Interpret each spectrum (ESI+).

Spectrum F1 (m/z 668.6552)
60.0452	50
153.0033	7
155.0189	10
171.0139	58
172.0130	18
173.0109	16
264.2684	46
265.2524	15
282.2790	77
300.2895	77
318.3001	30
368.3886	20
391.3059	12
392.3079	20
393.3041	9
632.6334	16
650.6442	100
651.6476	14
C42H86NO4+; most likely C42H85NO4 as [M+H]+. No structure assigned. (p = 1.00). Eluted at 3538 s.
Annotated peaks: 650.6442 = C42H84NO3+ (loss of H2O); 632.6334 = C42H82NO2+ (loss of 2 H2O); 368.3886 = C24H50NO+; 318.3001 = C18H40NO3+; 300.2895 = C18H38NO2+; 282.2790 = C18H36NO+; 265.2524 = C18H33O+; 264.2684 = C18H34N+; 60.0452 = C2H6NO+

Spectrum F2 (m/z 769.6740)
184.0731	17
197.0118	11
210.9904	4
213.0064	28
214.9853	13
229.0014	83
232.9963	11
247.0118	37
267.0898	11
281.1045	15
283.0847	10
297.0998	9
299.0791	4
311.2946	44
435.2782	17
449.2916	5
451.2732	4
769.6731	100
Unknown. Eluted at 3701 s.

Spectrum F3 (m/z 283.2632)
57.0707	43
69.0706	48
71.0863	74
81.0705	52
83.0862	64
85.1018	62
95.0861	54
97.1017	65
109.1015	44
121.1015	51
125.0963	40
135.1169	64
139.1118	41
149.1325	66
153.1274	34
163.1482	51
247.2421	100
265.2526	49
Composition C18H35O2+; not identified further. (p = 1.00). Eluted at 3647 s.
Annotated peaks: 265.2526 = C18H33O+ (loss of H2O); 247.2421 = C18H31+ (loss of 2 H2O); 153.1274 = C10H17O+ (loss of C8H18O); 149.1325 = C11H17+ (loss of C7H18O2); 139.1118 = C9H15O+ (loss of C9H20O); 135.1169 = C10H15+ (loss of C8H20O2); 125.0963 = C8H13O+ (loss of C10H22O); 121.1015 = C9H13+ (loss of C9H22O2); 109.1015 = C8H13+ (loss of C10H22O2); 97.1017 = C7H13+ (loss of C11H22O2); 95.0861 = C7H11+ (loss of C11H24O2); 85.1018 = C6H13+ (loss of C12H22O2); 83.0862 = C6H11+; 81.0705 = C6H9+; 71.0863 = C5H11+; 69.0706 = C5H9+; 57.0707 = C4H9+

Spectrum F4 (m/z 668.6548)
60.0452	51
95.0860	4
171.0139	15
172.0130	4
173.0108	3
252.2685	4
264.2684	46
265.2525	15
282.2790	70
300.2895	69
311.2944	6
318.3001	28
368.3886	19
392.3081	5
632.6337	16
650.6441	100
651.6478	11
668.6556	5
C42H86NO4+; most likely C42H85NO4 as [M+H]+. No structure assigned. (p = 0.95). Eluted at 3673 s.
Annotated peaks: 668.6556 = C42H86NO4+ (precursor); 650.6441 = C42H84NO3+ (loss of H2O); 632.6337 = C42H82NO2+ (loss of 2 H2O); 368.3886 = C24H50NO+; 318.3001 = C18H40NO3+; 311.2944 = C20H39O2+; 300.2895 = C18H38NO2+; 282.2790 = C18H36NO+; 265.2525 = C18H33O+; 264.2684 = C18H34N+; 252.2685 = C17H34N+; 95.0860 = C7H11+; 60.0452 = C2H6NO+

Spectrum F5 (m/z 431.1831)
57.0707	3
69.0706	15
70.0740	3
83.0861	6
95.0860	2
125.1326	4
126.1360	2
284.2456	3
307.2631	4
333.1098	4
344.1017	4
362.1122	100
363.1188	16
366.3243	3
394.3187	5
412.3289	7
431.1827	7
C25H28NaO5+; most likely C25H28O5 as [M+Na]+. No structure assigned. (p = 0.93). Eluted at 3536 s.
Annotated peaks: 431.1827 = C25H28NaO5+ (precursor); 362.1122 = C20H19NaO5+•; 333.1098 = C19H18NaO4+ (loss of C6H10O); 125.1326 = C9H17+; 83.0861 = C6H11+; 69.0706 = C5H9+
Structure candidates for C25H28O5 [M+Na]+, most likely first: Emericellin, CC(C)=CCOc1c(C)cc2oc3c(CC=C(C)C)ccc(O)c3c(=O)c2c1CO 0.10; Tenellone D, CC(C)=CCOc1cc(C)cc(C(=O)c2c(CC=C(C)C)ccc(O)c2C=O)c1O 0.10; Tenellone M, CC(C)=CCOc1cc(C)c2c(c1O)C(=O)c1c(CC=C(C)C)ccc(O)c1CO2 0.07; Isoemericellin, CC(C)=CCOc1c(C)cc2oc3ccc(CC=C(C)C)c(O)c3c(=O)c2c1CO 0.07; CC(C)=CCC12CC=C(C)COc3cccc(CO)c3C(O)=C(C(=O)C=C1C)C2=O 0.03; not listed 0.63

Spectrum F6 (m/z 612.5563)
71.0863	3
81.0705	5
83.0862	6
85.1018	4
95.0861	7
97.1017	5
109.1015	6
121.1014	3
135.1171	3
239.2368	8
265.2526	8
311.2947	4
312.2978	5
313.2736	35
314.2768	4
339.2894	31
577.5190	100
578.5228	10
diacylglycerol; DG 16:0_18:1; C37H70O5; [M+NH4]+. Double-bond positions are not determined. Eluted at 3656 s.
Annotated peaks: 577.5190 = C37H69O4+ (loss of H2O + NH3); 339.2894 = C21H39O3+; 313.2736 = C19H37O3+; 265.2526 = C18H33O+; 239.2368 = C16H31O+; 109.1015 = C8H13+; 97.1017 = C7H13+; 95.0861 = C7H11+; 83.0862 = C6H11+; 81.0705 = C6H9+

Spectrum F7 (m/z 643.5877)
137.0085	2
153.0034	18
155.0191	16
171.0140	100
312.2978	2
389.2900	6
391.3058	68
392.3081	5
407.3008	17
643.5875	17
No annotation. Eluted at 3629 s.

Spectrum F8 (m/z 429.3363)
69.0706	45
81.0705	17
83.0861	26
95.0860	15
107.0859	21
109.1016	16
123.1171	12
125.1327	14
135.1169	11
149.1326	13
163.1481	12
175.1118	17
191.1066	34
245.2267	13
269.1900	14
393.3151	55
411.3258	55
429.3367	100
C28H44O3, [M+H]+: Ergosterol peroxide or an isomer (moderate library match). C12(C)CCC(O)CC13C=CC1(OO3)C3CCC(C(C)C=CC(C)C(C)C)C3(C)CCC12. Eluted at 3733 s.
Annotated peaks: 429.3367 = C28H45O3+ (precursor); 411.3258 = C28H43O2+ (loss of H2O); 393.3151 = C28H41O+ (loss of 2 H2O); 269.1900 = C19H25O+ (loss of C9H20O2); 191.1066 = C12H15O2+; 175.1118 = C12H15O+; 163.1481 = C12H19+; 149.1326 = C11H17+; 135.1169 = C10H15+; 123.1171 = C9H15+; 109.1016 = C8H13+; 107.0859 = C8H11+; 95.0860 = C7H11+; 83.0861 = C6H11+; 81.0705 = C6H9+; 69.0706 = C5H9+

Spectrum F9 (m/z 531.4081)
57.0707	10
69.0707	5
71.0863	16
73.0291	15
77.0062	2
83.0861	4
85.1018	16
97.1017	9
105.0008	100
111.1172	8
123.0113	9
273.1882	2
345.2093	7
C30H58O5S, [M+H]+: CCCCCCCCCCCCOC(=O)CCSCCC(=O)OCCCCCCC(O)CCCCC or an isomer (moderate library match). Chain isomers are possible. Eluted at 3726 s.
Annotated peaks: 345.2093 = C18H33O4S+ (loss of C12H26O); 273.1882 = C15H29O2S+; 123.0113 = C3H7O3S+; 111.1172 = C8H15+; 105.0008 = C3H5O2S+; 97.1017 = C7H13+; 85.1018 = C6H13+; 83.0861 = C6H11+; 77.0062 = C2H5OS+; 73.0291 = C3H5O2+; 71.0863 = C5H11+

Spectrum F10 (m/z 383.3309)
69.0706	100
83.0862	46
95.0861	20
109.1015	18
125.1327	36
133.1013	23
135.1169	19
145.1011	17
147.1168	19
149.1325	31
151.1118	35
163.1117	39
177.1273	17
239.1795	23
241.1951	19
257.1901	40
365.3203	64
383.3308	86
Composition C27H43O+; not identified further. (p = 1.00). Eluted at 3462 s.
Annotated peaks: 383.3308 = C27H43O+ (precursor); 365.3203 = C27H41+ (loss of H2O); 257.1901 = C18H25O+ (loss of C9H18); 241.1951 = C18H25+ (loss of C9H18O); 239.1795 = C18H23+ (loss of C9H20O); 177.1273 = C12H17O+; 163.1117 = C11H15O+; 151.1118 = C10H15O+; 149.1325 = C11H17+; 147.1168 = C11H15+; 145.1011 = C11H13+; 135.1169 = C10H15+; 133.1013 = C10H13+; 125.1327 = C9H17+; 109.1015 = C8H13+; 95.0861 = C7H11+; 83.0862 = C6H11+; 69.0706 = C5H9+

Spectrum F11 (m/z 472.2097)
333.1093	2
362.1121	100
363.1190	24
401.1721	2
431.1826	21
Composition C27H31NNaO5+; not identified further. Another ion of the same compound would help confirm this. (p = 0.93). Eluted at 3537 s.
Annotated peaks: 431.1826 = C25H28NaO5+ (loss of C2H3N); 362.1121 = C20H19NaO5+•

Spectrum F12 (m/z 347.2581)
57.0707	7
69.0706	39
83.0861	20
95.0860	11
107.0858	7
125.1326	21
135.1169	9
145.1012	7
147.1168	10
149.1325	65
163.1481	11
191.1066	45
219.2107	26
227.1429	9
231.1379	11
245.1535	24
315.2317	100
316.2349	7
Composition C22H35O3+; not identified further. (p = 1.00). Eluted at 3574 s.
Annotated peaks: 315.2317 = C21H31O2+ (loss of CH4O); 245.1535 = C16H21O2+ (loss of C6H14O); 231.1379 = C15H19O2+ (loss of C7H16O); 219.2107 = C16H27+ (loss of C6H8O3); 191.1066 = C12H15O2+ (loss of C10H20O); 163.1481 = C12H19+ (loss of C10H16O3); 149.1325 = C11H17+ (loss of C11H18O3); 147.1168 = C11H15+; 145.1012 = C11H13+; 135.1169 = C10H15+; 125.1326 = C9H17+; 107.0858 = C8H11+; 95.0860 = C7H11+; 83.0861 = C6H11+; 69.0706 = C5H9+; 57.0707 = C4H9+

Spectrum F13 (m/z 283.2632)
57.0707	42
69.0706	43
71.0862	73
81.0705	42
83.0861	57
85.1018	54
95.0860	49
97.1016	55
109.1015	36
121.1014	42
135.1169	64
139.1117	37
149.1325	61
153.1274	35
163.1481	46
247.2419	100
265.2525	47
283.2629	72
Composition C18H35O2+; not identified further. (p = 1.00). Eluted at 3574 s.
Annotated peaks: 283.2629 = C18H35O2+ (precursor); 265.2525 = C18H33O+ (loss of H2O); 247.2419 = C18H31+ (loss of 2 H2O); 153.1274 = C10H17O+ (loss of C8H18O); 149.1325 = C11H17+ (loss of C7H18O2); 139.1117 = C9H15O+ (loss of C9H20O); 135.1169 = C10H15+ (loss of C8H20O2); 121.1014 = C9H13+ (loss of C9H22O2); 109.1015 = C8H13+ (loss of C10H22O2); 97.1016 = C7H13+ (loss of C11H22O2); 95.0860 = C7H11+ (loss of C11H24O2); 85.1018 = C6H13+ (loss of C12H22O2); 83.0861 = C6H11+; 81.0705 = C6H9+; 71.0862 = C5H11+; 69.0706 = C5H9+; 57.0707 = C4H9+

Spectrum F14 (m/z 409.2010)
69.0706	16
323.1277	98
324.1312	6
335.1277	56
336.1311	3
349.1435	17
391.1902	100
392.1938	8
Composition C25H29O5+; not identified further. (p = 0.98). Eluted at 3577 s.
Annotated peaks: 391.1902 = C25H27O4+ (loss of H2O); 349.1435 = C22H21O4+ (loss of C3H8O); 335.1277 = C21H19O4+ (loss of C4H10O); 323.1277 = C20H19O4+ (loss of C5H10O); 69.0706 = C5H9+

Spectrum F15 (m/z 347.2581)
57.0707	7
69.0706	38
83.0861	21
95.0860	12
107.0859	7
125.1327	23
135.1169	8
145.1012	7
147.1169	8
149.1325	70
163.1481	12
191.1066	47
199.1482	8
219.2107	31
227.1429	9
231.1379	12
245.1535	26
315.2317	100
Composition C22H35O3+; not identified further. (p = 1.00). Eluted at 3541 s.
Annotated peaks: 315.2317 = C21H31O2+ (loss of CH4O); 245.1535 = C16H21O2+ (loss of C6H14O); 231.1379 = C15H19O2+ (loss of C7H16O); 219.2107 = C16H27+ (loss of C6H8O3); 199.1482 = C15H19+ (loss of C7H16O3); 191.1066 = C12H15O2+ (loss of C10H20O); 163.1481 = C12H19+ (loss of C10H16O3); 149.1325 = C11H17+ (loss of C11H18O3); 147.1169 = C11H15+; 145.1012 = C11H13+; 135.1169 = C10H15+; 125.1327 = C9H17+; 107.0859 = C8H11+; 95.0860 = C7H11+; 83.0861 = C6H11+; 69.0706 = C5H9+; 57.0707 = C4H9+

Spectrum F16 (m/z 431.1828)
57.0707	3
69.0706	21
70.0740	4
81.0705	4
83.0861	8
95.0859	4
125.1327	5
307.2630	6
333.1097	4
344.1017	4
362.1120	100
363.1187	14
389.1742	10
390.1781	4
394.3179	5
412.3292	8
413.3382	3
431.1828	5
C25H28NaO5+; most likely C25H28O5 as [M+Na]+. No structure assigned. (p = 0.93). Eluted at 3568 s.
Annotated peaks: 431.1828 = C25H28NaO5+ (precursor); 389.1742 = C23H26NaO4+ (loss of C2H2O); 362.1120 = C20H19NaO5+•; 125.1327 = C9H17+; 83.0861 = C6H11+; 69.0706 = C5H9+
Structure candidates for C25H28O5 [M+Na]+, most likely first: Emericellin, CC(C)=CCOc1c(C)cc2oc3c(CC=C(C)C)ccc(O)c3c(=O)c2c1CO 0.10; Tenellone D, CC(C)=CCOc1cc(C)cc(C(=O)c2c(CC=C(C)C)ccc(O)c2C=O)c1O 0.10; Tenellone M, CC(C)=CCOc1cc(C)c2c(c1O)C(=O)c1c(CC=C(C)C)ccc(O)c1CO2 0.07; Isoemericellin, CC(C)=CCOc1c(C)cc2oc3ccc(CC=C(C)C)c(O)c3c(=O)c2c1CO 0.07; CC(C)=CCC12CC=C(C)COc3cccc(CO)c3C(O)=C(C(=O)C=C1C)C2=O 0.03; not listed 0.63

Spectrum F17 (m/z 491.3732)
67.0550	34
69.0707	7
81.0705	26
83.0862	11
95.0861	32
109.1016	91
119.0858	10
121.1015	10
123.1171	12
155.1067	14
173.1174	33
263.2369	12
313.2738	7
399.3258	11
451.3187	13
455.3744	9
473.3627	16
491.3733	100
Composition C30H51O5+; not identified further. (p = 0.98). Eluted at 3601 s.
Annotated peaks: 491.3733 = C30H51O5+ (precursor); 473.3627 = C30H49O4+ (loss of H2O); 399.3258 = C27H43O2+ (loss of C3H8O3); 313.2738 = C19H37O3+ (loss of C11H14O2); 263.2369 = C18H31O+; 173.1174 = C9H17O3+; 155.1067 = C9H15O2+; 123.1171 = C9H15+; 121.1015 = C9H13+; 119.0858 = C9H11+; 109.1016 = C8H13+; 95.0861 = C7H11+; 83.0862 = C6H11+; 81.0705 = C6H9+; 69.0707 = C5H9+; 67.0550 = C5H7+

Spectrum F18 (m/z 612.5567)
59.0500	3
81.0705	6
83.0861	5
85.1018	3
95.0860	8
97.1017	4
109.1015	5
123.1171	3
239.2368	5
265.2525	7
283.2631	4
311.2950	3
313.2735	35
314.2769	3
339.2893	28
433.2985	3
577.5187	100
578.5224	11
[M+NH4]+ of DG 16:0_18:1, C37H70O5 (rule-based lipid annotation). Chain lengths come from the fragments; sn-positions and double-bond positions are open. Eluted at 3623 s.
Annotated peaks: 577.5187 = C37H69O4+ (loss of H2O + NH3); 339.2893 = C21H39O3+; 313.2735 = C19H37O3+; 265.2525 = C18H33O+; 239.2368 = C16H31O+; 109.1015 = C8H13+; 95.0860 = C7H11+; 83.0861 = C6H11+; 81.0705 = C6H9+

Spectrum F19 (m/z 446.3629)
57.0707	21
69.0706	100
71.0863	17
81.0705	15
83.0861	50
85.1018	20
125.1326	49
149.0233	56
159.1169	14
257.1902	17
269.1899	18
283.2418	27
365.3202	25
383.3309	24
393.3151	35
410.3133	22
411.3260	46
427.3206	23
C28H48NO3+; most likely C28H44O3 as [M+NH4]+. No structure assigned. (p = 0.93). Eluted at 3471 s.
Annotated peaks: 411.3260 = C28H43O2+ (loss of H2O + NH3); 393.3151 = C28H41O+ (loss of 2 H2O + NH3); 383.3309 = C27H43O+ (loss of CH5NO2); 365.3202 = C27H41+ (loss of CH7NO3); 283.2418 = C21H31+ (loss of C7H17NO3); 257.1902 = C18H25O+ (loss of C10H23NO2); 159.1169 = C12H15+; 149.0233 = C8H5O3+; 125.1326 = C9H17+; 85.1018 = C6H13+; 83.0861 = C6H11+; 81.0705 = C6H9+; 71.0863 = C5H11+; 69.0706 = C5H9+; 57.0707 = C4H9+
Structure candidates for C28H44O3 [M+NH4]+, most likely first: Ergosterol peroxide, CC(C)C(C)C=CC(C)C1CCC2C1(C)CCC1C23C=CC2(CC(O)CCC12C)OO3 0.30; not listed 0.70

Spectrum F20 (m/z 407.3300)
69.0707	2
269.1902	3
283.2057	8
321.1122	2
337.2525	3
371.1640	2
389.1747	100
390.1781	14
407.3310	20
Unassigned. Eluted at 3617 s.

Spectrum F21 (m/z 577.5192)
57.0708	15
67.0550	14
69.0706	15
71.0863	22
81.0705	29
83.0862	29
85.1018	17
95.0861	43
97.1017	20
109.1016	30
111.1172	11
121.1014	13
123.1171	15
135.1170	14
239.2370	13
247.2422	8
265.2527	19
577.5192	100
Composition C37H69O4+; not identified further. (p = 1.00). Eluted at 3643 s.
Annotated peaks: 577.5192 = C37H69O4+ (precursor); 265.2527 = C18H33O+; 247.2422 = C18H31+; 239.2370 = C16H31O+; 135.1170 = C10H15+; 123.1171 = C9H15+; 121.1014 = C9H13+; 111.1172 = C8H15+; 109.1016 = C8H13+; 97.1017 = C7H13+; 95.0861 = C7H11+; 85.1018 = C6H13+; 83.0862 = C6H11+; 81.0705 = C6H9+; 71.0863 = C5H11+; 69.0706 = C5H9+; 67.0550 = C5H7+; 57.0708 = C4H9+

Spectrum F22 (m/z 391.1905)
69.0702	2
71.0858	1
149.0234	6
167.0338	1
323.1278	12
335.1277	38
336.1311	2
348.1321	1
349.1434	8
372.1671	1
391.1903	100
Best ion formula, uncertain: C25H27O4+. (p = 0.75). Eluted at 3589 s.
Annotated peaks: 391.1903 = C25H27O4+ (precursor); 349.1434 = C22H21O4+ (loss of C3H6); 335.1277 = C21H19O4+ (loss of C4H8); 323.1278 = C20H19O4+ (loss of C5H8); 149.0234 = C8H5O3+; 69.0702 = C5H9+

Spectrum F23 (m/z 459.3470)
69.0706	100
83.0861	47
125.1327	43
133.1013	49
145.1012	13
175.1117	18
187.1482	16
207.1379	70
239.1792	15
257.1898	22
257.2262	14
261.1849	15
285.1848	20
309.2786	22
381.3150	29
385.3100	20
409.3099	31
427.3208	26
Composition C29H47O4+; not identified further. (p = 0.99). Eluted at 3661 s.
Annotated peaks: 427.3208 = C28H43O3+ (loss of CH4O); 409.3099 = C28H41O2+ (loss of CH6O2); 385.3100 = C26H41O2+ (loss of C3H6O2); 381.3150 = C27H41O+ (loss of C2H6O3); 309.2786 = C20H37O2+ (loss of C9H10O2); 285.1848 = C19H25O2+ (loss of C10H22O2); 261.1849 = C17H25O2+ (loss of C12H22O2); 257.2262 = C19H29+; 257.1898 = C18H25O+; 239.1792 = C18H23+; 207.1379 = C13H19O2+; 187.1482 = C14H19+; 175.1117 = C12H15O+; 145.1012 = C11H13+; 133.1013 = C10H13+; 125.1327 = C9H17+; 83.0861 = C6H11+; 69.0706 = C5H9+

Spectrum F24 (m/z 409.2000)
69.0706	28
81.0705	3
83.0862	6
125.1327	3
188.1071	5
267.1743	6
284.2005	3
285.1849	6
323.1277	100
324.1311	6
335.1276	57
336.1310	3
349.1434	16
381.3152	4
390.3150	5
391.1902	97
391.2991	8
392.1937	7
C25H29O5+; most likely C25H28O5 as [M+H]+. No structure assigned. (p = 0.95). Eluted at 3529 s.
Annotated peaks: 391.1902 = C25H27O4+ (loss of H2O); 349.1434 = C22H21O4+ (loss of C3H8O); 335.1276 = C21H19O4+ (loss of C4H10O); 323.1277 = C20H19O4+ (loss of C5H10O); 285.1849 = C19H25O2+ (loss of C6H4O3); 267.1743 = C19H23O+ (loss of C6H6O4); 83.0862 = C6H11+; 69.0706 = C5H9+
Structure candidates for C25H28O5 [M+H]+, most likely first: C=C(C)C1COc2c(C)cc3oc4c(CCC(C)C)ccc(O)c4c(=O)c3c2C1O (in silico) 0.07; Emericellin, CC(C)=CCOc1c(C)cc2oc3c(CC=C(C)C)ccc(O)c3c(=O)c2c1CO 0.05; not listed 0.88

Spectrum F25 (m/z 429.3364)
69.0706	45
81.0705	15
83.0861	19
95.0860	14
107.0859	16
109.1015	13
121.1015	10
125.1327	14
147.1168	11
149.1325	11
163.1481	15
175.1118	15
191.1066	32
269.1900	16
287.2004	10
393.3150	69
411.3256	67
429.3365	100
Level 3: C28H44O3 | [M+H]+ | Ergosterol peroxide or isomer | C12CCC(C(C)C=CC(C)C(C)C)C1(C)CCC1C23C=CC2(CC(O)CCC12C)OO3. Eluted at 3764 s.
Annotated peaks: 429.3365 = C28H45O3+ (precursor); 411.3256 = C28H43O2+ (loss of H2O); 393.3150 = C28H41O+ (loss of 2 H2O); 269.1900 = C19H25O+ (loss of C9H20O2); 191.1066 = C12H15O2+; 175.1118 = C12H15O+; 163.1481 = C12H19+; 149.1325 = C11H17+; 147.1168 = C11H15+; 121.1015 = C9H13+; 109.1015 = C8H13+; 107.0859 = C8H11+; 95.0860 = C7H11+; 83.0861 = C6H11+; 81.0705 = C6H9+; 69.0706 = C5H9+

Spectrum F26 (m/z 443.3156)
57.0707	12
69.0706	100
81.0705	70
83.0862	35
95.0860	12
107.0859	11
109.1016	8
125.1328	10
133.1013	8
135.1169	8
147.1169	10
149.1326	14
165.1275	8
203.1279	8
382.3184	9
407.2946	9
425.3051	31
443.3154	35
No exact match. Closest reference: Ergosterol peroxide, CC(C)C(C)C=CC(C)C1CCC2C1(C)CCC1C23C=CC2(CC(O)CCC12C)OO3 ([M+H]+ 429.3363), shifted by +13.9793 (+O -H2). 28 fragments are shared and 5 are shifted. So [M+H]+ of C28H42O4. The scaffold is a hypothesis. Eluted at 3563 s.
Annotated peaks: 443.3154 = C28H43O4+ (precursor); 425.3051 = C28H41O3+ (loss of H2O); 407.2946 = C28H39O2+ (loss of 2 H2O); 149.1326 = C11H17+; 147.1169 = C11H15+; 135.1169 = C10H15+; 133.1013 = C10H13+; 109.1016 = C8H13+; 107.0859 = C8H11+; 95.0860 = C7H11+; 83.0862 = C6H11+; 81.0705 = C6H9+; 69.0706 = C5H9+; 57.0707 = C4H9+

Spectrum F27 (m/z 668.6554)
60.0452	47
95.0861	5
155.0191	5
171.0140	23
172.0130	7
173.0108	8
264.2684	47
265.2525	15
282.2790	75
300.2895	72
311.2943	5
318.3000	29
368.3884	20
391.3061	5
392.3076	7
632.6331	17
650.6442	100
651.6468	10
C42H86NO4+; most likely C42H85NO4 as [M+H]+. No structure assigned. (p = 0.94). Eluted at 3705 s.
Annotated peaks: 650.6442 = C42H84NO3+ (loss of H2O); 368.3884 = C24H50NO+; 318.3000 = C18H40NO3+; 311.2943 = C20H39O2+; 300.2895 = C18H38NO2+; 282.2790 = C18H36NO+; 265.2525 = C18H33O+; 264.2684 = C18H34N+; 95.0861 = C7H11+; 60.0452 = C2H6NO+

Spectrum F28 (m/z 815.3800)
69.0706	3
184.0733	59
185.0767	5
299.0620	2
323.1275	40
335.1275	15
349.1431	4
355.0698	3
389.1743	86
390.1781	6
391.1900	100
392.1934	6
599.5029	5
No annotation. Eluted at 3546 s.

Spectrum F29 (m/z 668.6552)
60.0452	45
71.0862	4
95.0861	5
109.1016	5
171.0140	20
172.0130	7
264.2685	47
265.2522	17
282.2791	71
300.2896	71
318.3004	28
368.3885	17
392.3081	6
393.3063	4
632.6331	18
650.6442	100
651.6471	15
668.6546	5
C42H86NO4+; most likely C42H85NO4 as [M+H]+. No structure assigned. Likely class: Sphingolipids. (p = 0.96). Eluted at 3819 s.
Annotated peaks: 668.6546 = C42H86NO4+ (precursor); 650.6442 = C42H84NO3+ (loss of H2O); 368.3885 = C24H50NO+; 318.3004 = C18H40NO3+; 300.2896 = C18H38NO2+; 282.2791 = C18H36NO+; 264.2685 = C18H34N+; 109.1016 = C8H13+; 95.0861 = C7H11+; 71.0862 = C5H11+; 60.0452 = C2H6NO+

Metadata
Species: Aspergillus nidulans
MS platform: Q Exactive
Preparation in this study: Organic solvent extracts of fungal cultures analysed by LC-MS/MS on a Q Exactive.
Run details: genotype: wild type; extract: organic solvent extract; strain: FGSC A4
Study: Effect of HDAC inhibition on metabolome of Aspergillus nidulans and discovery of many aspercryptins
